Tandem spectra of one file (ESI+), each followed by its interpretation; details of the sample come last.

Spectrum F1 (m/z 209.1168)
    57.070  143 C4H9+
    83.049  66 C5H7O+
    109.028  43 C6H5O2+
    111.044  200 C6H7O2+ (loss of C6H10O)
    125.060  103 C7H9O2+ (loss of C5H8O)
    153.055  258 C8H9O3+ (loss of C4H8)
    163.112  63 C11H15O+ (loss of CH2O2)
    181.122  187 C11H17O2+ (loss of CO)
    191.107  173 C12H15O2+ (loss of H2O)
    209.117  999 C12H17O3+ (precursor)
Best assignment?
Ion formula C12H17O3+; adduct and structure open. RT = 18.3 min

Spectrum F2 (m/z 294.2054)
    57.070  240 C4H9+
    161.096  271 C11H13O+
    165.054  93 C9H9O3+
    175.112  72 C12H15O+
    179.106  27
    203.107  489
    221.117  999 C13H17O3+ (loss of C4H11N)
    253.143  20
    266.182  27
Which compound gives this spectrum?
Ion formula C17H28NO3+; adduct and structure open. Likely class: Benzene and substituted derivatives. RT = 18.4 min

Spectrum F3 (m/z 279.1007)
    167.085  142 C13H11+
    179.085  52 C14H11+
    195.080  297 C14H11O+ (loss of C4H4O2)
    205.065  24
    223.075  999 C15H11O2+ (loss of C3H4O)
    233.059  151 C16H9O2+ (loss of C2H6O)
    251.070  289 C16H11O3+ (loss of C2H4)
Annotation?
Ion C18H15O3+, likely [M+H]+ of C18H14O3; structure open. RT = 18.3 min.
Possible structures for C18H14O3 [M+H]+ (probability): 0.34 2-ethoxy-3-phenylnaphthalene-1,4-dione, CCOC1=C(c2ccccc2)C(=O)c2ccccc2C1=O; 0.12 2-ethoxy-6-phenylnaphthalene-1,4-dione, CCOC1=CC(=O)c2cc(-c3ccccc3)ccc2C1=O; 0.05 2-(4-ethoxyphenyl)naphthalene-1,4-dione, CCOc1ccc(C2=CC(=O)c3ccccc3C2=O)cc1; 0.03 2-ethoxy-5-phenylnaphthalene-1,4-dione, CCOC1=CC(=O)c2c(cccc2-c2ccccc2)C1=O; 0.46 none of these

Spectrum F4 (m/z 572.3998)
    57.034  20
    59.049  643 C3H7O+
    103.075  172 C5H11O2+
    117.091  102 C6H13O2+
    131.070  999 C6H11O3+
    175.133  21
Which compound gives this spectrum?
Ion C27H58NO11+, likely [M+NH4]+ of C27H54O11; structure open. RT = 17.9 min.
Possible structures for C27H54O11 [M+NH4]+ (probability): 0.10 CC(O)COC(C)COC(C)COC(C)COC(C)COC(C)COC(C)COC(C)COC(C)C(=O)O (in silico); 0.08 CC(O)COC(C)COC(C)COC(C)C(=O)OC(C)COC(C)COC(C)COC(C)COC(C)CO; 0.07 CC(O)COC(C)COC(C)COC(C)COC(C)COC(C)COC(C)COC(C)COCCC(=O)O; 0.75 none of these

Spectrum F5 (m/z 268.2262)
    71.049  220 C4H7O+
    81.070  336 C6H9+
    95.085  512 C7H11+
    105.070  231 C8H9+
    107.049  364 C7H7O+
    108.053  301
    109.101  439 C8H13+
    123.117  285 C9H15+
    209.189  203 C14H25O+ (loss of C2H5NO)
    251.200  999 C16H27O2+ (loss of NH3)
Annotation?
Tentative composition C16H30NO2+. RT = 18.1 min

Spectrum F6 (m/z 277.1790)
    57.070  999 C4H9+
    85.028  674 C4H5O2+
    161.096  740 C11H13O+
    163.075  517 C10H11O2+
    165.054  220 C9H9O3+
    175.112  498 C12H15O+
    203.107  634 C13H15O2+ (loss of C4H10O)
    219.138  655 C14H19O2+ (loss of C3H6O)
    221.117  713 C13H17O3+ (loss of C4H8)
    277.178  659 C17H25O3+ (precursor)
Which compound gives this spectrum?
Ion formula C17H25O3+; adduct and structure open. RT = 18.5 min

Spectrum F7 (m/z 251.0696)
    57.070  70
    167.085  691 C13H11+ (loss of C3O3)
    178.078  55
    179.085  236 C14H11+ (loss of C2O3)
    195.080  789 C14H11O+ (loss of C2O2)
    195.101  149
    205.065  64 C15H9O+ (loss of CH2O2)
    209.132  74
    223.075  999 C15H11O2+ (loss of CO)
    233.059  128 C16H9O2+ (loss of H2O)
What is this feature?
Ion formula C16H11O3+; adduct and structure open. Co-elutes with F3, which gives this ion as a fragment: possibly formed in the source. RT = 18.3 min

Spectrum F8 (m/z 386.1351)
    98.934  57
    137.058  102 C6H10NaO2+
    233.065  82 C10H12NNaO4+•
    240.027  57
    272.068  218 C16H11NNaO2+
    297.187  51
    297.206  52
    368.226  63
    371.134  79
    386.135  999 C22H21NNaO4+ (precursor)
Best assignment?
Ion C22H21NNaO4+, likely [M+Na]+ of C22H21NO4; structure open. Likely class: Benzene and substituted derivatives. This ion alone may not settle the call. RT = 17.9 min

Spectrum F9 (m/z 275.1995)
    57.070  104 C4H9+
    95.085  117 C7H11+
    159.117  191 C12H15+
    173.132  161 C13H17+
    201.127  435 C14H17O+ (loss of C4H10O)
    215.143  199 C15H19O+ (loss of C3H8O)
    229.159  121 C16H21O+ (loss of C2H6O)
    257.153  142
    257.190  244 C18H25O+ (loss of H2O)
    275.199  999 C18H27O2+ (precursor)
What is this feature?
Ion formula C18H27O2+; adduct and structure open. RT = 18.3 min

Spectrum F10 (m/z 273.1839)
    157.101  49 C12H13+
    163.073  121
    189.127  42 C13H17O+ (loss of C5H8O)
    213.164  40
    217.122  49 C14H17O2+ (loss of C4H8)
    227.179  999 C17H23+ (loss of CH2O2)
    243.174  127 C17H23O+ (loss of CH2O)
    245.189  70 C17H25O+ (loss of CO)
    255.174  269 C18H23O+ (loss of H2O)
    273.184  767 C18H25O2+ (precursor)
What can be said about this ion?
Ion formula C18H25O2+; adduct and structure open. RT = 18.6 min

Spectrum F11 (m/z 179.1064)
    71.049  224 C4H7O+
    105.070  40 C8H9+ (loss of C3H6O2)
    109.065  33 C7H9O+ (loss of C4H6O)
    109.101  34 C8H13+ (loss of C3H2O2)
    119.085  44 C9H11+ (loss of C2H4O2)
    133.101  165 C10H13+ (loss of CH2O2)
    137.060  547 C8H9O2+ (loss of C3H6)
    151.075  52 C9H11O2+ (loss of C2H4)
    161.096  178 C11H13O+ (loss of H2O)
    179.106  999 C11H15O2+ (precursor)
What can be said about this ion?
Ion formula C11H15O2+; adduct and structure open. RT = 18.4 min

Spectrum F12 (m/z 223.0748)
    109.101  45
    145.028  55 C9H5O2+ (loss of C6H6)
    167.085  999 C13H11+ (loss of C2O2)
    177.070  53 C14H9+ (loss of CH2O2)
    178.078  38
    179.086  62 C14H11+ (loss of CO2)
    195.080  831 C14H11O+ (loss of CO)
    205.076  69
    205.122  155
    223.075  489 C15H11O2+ (precursor)
Best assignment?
Ion formula C15H11O2+; adduct and structure open. RT = 18.3 min

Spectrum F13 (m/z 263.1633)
    111.080  36 C7H11O+
    135.080  96 C9H11O+
    189.073  43
    189.091  49 C12H13O2+ (loss of C4H10O)
    199.148  36 C15H19+ (loss of CH2O2 + H2O)
    217.158  63 C15H21O+ (loss of CH2O2)
    227.143  50 C16H19O+ (loss of 2 H2O)
    245.153  218 C16H21O2+ (loss of H2O)
    245.189  47
    263.163  999 C16H23O3+ (precursor)
Identity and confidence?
Ion formula C16H23O3+; adduct and structure open. RT = 18.6 min

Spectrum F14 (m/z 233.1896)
    95.086  267 C7H11+
    113.096  494 C7H13O+
    119.086  282 C9H11+
    173.132  296 C13H17+ (loss of C3H8O)
    177.127  258 C12H17O+ (loss of C4H8)
    187.148  327 C14H19+ (loss of C2H6O)
    191.143  975 C13H19O+ (loss of C3H6)
    215.143  237
    215.179  244 C16H23+ (loss of H2O)
    233.190  999 C16H25O+ (precursor)
Annotation?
Ion formula C16H25O+; adduct and structure open. RT = 17.9 min

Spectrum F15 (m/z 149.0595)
    84.960  101
    91.054  42 C7H7+ (loss of C2H2O2)
    93.070  75 C7H9+ (loss of C2O2)
    105.033  134 C7H5O+ (loss of C2H4O)
    107.049  223 C7H7O+ (loss of C2H2O)
    109.065  59
    121.065  384 C8H9O+ (loss of CO)
    121.101  47
    131.049  47 C9H7O+ (loss of H2O)
    149.060  999 C9H9O2+ (precursor)
What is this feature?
Ion formula C9H9O2+; adduct and structure open. RT = 18.3 min

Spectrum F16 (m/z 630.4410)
    59.049  678 C3H7O+
    103.075  185 C5H11O2+
    117.091  110 C6H13O2+
    131.070  999 C6H11O3+
    175.133  28
    240.027  21
What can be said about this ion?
Ion C30H64NO12+, likely [M+NH4]+ of C30H60O12; structure open. RT = 18.3 min.
Possible structures for C30H60O12 [M+NH4]+ (probability): 0.11 CC(O)COC(C)COC(C)COC(C)COC(C)COC(C)COC(C)COC(C)COC(C)COC(C)C(=O)O (in silico); 0.04 CC(O)COC(C)COC(C)COC(C)COC(C)COC(C)COC(C)COC(C)COC(C)COCCC(=O)O; 0.85 none of these

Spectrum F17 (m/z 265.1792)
    57.070  190 C4H9+
    91.054  101 C7H7+
    119.086  131 C9H11+
    121.101  69 C9H13+
    187.148  77 C14H19+ (loss of C2H6O3)
    205.158  121 C14H21O+ (loss of C2H4O2)
    219.174  166 C15H23O+ (loss of CH2O2)
    247.169  185 C16H23O2+ (loss of H2O)
    248.065  81
    265.179  999 C16H25O3+ (precursor)
Best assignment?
Ion formula C16H25O3+; adduct and structure open. RT = 18.0 min

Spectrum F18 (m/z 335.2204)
    93.070  100 C7H9+
    95.086  98 C7H11+
    107.086  128 C8H11+
    135.117  282 C10H15+
    149.132  112 C11H17+
    153.055  122 C8H9O3+
    169.086  153 C9H13O3+
    235.133  149 C14H19O3+
    317.210  173 C20H29O3+ (loss of H2O)
    335.220  999 C20H31O4+ (precursor)
What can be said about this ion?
Ion formula C20H31O4+; adduct and structure open. RT = 18.5 min

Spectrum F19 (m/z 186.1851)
    57.070  38
    60.044  999 C2H6NO+
    71.086  57 C5H11+
    85.101  31
    186.185  151 C11H24NO+ (precursor)
What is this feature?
Ion C11H24NO+, likely [M+H]+ of C11H23NO; structure open. RT = 18.1 min

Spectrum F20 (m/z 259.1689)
    81.070  87 C6H9+
    157.101  62 C12H13+
    189.127  58 C13H17O+ (loss of C4H6O)
    199.148  55 C15H19+ (loss of C2H4O2)
    203.106  83 C13H15O2+ (loss of C4H8)
    213.164  151 C16H21+ (loss of CH2O2)
    215.040  101
    231.174  90 C16H23O+ (loss of CO)
    241.158  109 C17H21O+ (loss of H2O)
    259.168  999 C17H23O2+ (precursor)
What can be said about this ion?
Ion formula C17H23O2+; adduct and structure open. RT = 18.6 min

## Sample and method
Acquired on: Q Exactive HF
Study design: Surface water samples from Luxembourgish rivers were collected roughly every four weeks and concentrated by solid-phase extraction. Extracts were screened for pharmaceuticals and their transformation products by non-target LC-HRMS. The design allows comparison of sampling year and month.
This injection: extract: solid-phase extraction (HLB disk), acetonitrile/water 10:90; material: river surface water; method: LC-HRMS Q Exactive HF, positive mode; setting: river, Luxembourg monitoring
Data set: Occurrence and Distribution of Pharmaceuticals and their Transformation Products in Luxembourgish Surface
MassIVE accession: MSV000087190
